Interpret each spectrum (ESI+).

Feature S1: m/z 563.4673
57.0703 = 41 "C4H9+" | 111.0442 = 54 "C6H7O2+" | 153.0547 = 112 "C8H9O3+" | 163.1118 = 42 "C11H15O+" | 181.0494 = 114 "C9H9O4+" | 181.1229 = 45 "C11H17O2+" |
191.1061 = 77 "C12H15O2+" | 209.1172 = 1000 "C12H17O3+" | 237.1119 = 865 "C13H17O4+" | 293.1756 = 129 "C17H25O4+"
ID: Ion C35H63O5+, likely [M+H]+ of C35H62O5; structure open. It comes off at 491 s.

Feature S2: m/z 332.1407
205.0769 = 33 "C11H10FN2O+ (C6H9NO2 lost)" | 226.1772 = 33 | 245.1084 = 151 "C14H14FN2O+ (C3H5NO2 lost)" | 288.1509 = 280 "C16H19FN3O+ (CO2 lost)" | 332.1406 = 1000 "C17H19FN3O3+ precursor"
ID: Ion C17H19FN3O3+, likely [M+H]+ of C17H18FN3O3; structure open. It comes off at 148 s.

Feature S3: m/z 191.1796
69.0701 = 43 "C5H9+ (C9H14 lost)" | 83.0855 = 123 "C6H11+ (C8H12 lost)" | 95.0855 = 73 "C7H11+ (C7H12 lost)" | 105.9628 = 102 | 107.0854 = 98 "C8H11+ (C6H12 lost)" | 109.1014 = 60 "C8H13+ (C6H10 lost)" |
119.0856 = 49 "C9H11+ (C5H12 lost)" | 121.1010 = 274 "C9H13+ (C5H10 lost)" | 135.1167 = 1000 "C10H15+ (C4H8 lost)" | 149.1321 = 92 "C11H17+ (C3H6 lost)" | 167.9639 = 63 | 167.9774 = 55 |
191.1792 = 315 "C14H23+ precursor"
ID: The ion is C14H23+. It comes off at 271 s.

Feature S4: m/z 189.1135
56.9653 = 303 | 66.0341 = 83 "C4H4N+ (C6H9N3 lost)" | 97.9913 = 240 | 107.0603 = 587 "C6H7N2+ (C4H6N2 lost)" | 116.0019 = 175 | 116.0088 = 30 |
118.9491 = 78 | 119.9566 = 56 | 120.9647 = 93 | 121.9726 = 141 | 134.0124 = 34 | 136.9602 = 58 |
148.0867 = 617 "C8H10N3+ (C2H3N lost)" | 165.9621 = 25 | 172.0864 = 53 "C10H10N3+ (NH3 lost)" | 189.1133 = 1000 "C10H13N4+ precursor"
ID: The ion is C10H13N4+. It comes off at 614 s.

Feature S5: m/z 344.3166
87.0442 = 792 "C4H7O2+" | 88.0758 = 75 "C4H10NO+" | 102.0912 = 48 "C5H12NO+" | 171.1286 = 32 | 284.2948 = 596 "C18H38NO+ (C2H4O2 lost)" | 344.3161 = 1000 "C20H42NO3+ precursor"
ID: Ion C20H42NO3+, likely [M+H]+ of C20H41NO3; structure open. It comes off at 308 s.
Ranked candidates for C20H41NO3 [M+H]+: CCCCCCCCCCCCCCN(CCO)CCOC(C)=O (in silico): 19%; not listed: 81%

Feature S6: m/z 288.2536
87.0441 = 865 "C4H7O2+" | 88.0758 = 118 "C4H10NO+" | 90.9767 = 240 | 102.0911 = 114 "C5H12NO+ (C11H22O2 lost)" | 228.2321 = 683 "C14H30NO+ (C2H4O2 lost)" | 288.2532 = 1000 "C16H34NO3+ precursor"
ID: Ion C16H34NO3+, likely [M+H]+ of C16H33NO3; structure open. It comes off at 242 s.
Ranked candidates for C16H33NO3 [M+H]+: CCCCCCCCCCN(CCO)CCOC(C)=O (in silico): 20%; not listed: 80%

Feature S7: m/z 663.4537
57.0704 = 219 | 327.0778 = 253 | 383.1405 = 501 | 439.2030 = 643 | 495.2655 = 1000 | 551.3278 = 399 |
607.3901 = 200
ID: No annotation. It comes off at 500 s.

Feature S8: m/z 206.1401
58.0656 = 118 "C3H8N+ (C7H8N4 lost)" | 83.0605 = 467 "C4H7N2+ (C6H9N3 lost)" | 107.0603 = 295 "C6H7N2+ (C4H9N3 lost)" | 113.9636 = 144 | 114.9662 = 59 | 115.9641 = 236 |
123.0440 = 52 | 124.0869 = 847 "C6H10N3+ (C4H6N2 lost)" | 131.9741 = 81 | 132.9757 = 40 | 133.9745 = 83 | 148.0868 = 640 "C8H10N3+ (C2H6N2 lost)" |
165.1134 = 1000 "C8H13N4+ (C2H3N lost)" | 189.0910 = 51 | 189.1132 = 109 "C10H13N4+ (NH3 lost)" | 206.1398 = 211 "C10H16N5+ precursor"
ID: The ion is C10H16N5+. It comes off at 614 s.

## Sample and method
Acquired on: Q Exactive
Drug class: macrolide
Extract: methanol-water (1:1)
Material: drug tablet or capsule
Method: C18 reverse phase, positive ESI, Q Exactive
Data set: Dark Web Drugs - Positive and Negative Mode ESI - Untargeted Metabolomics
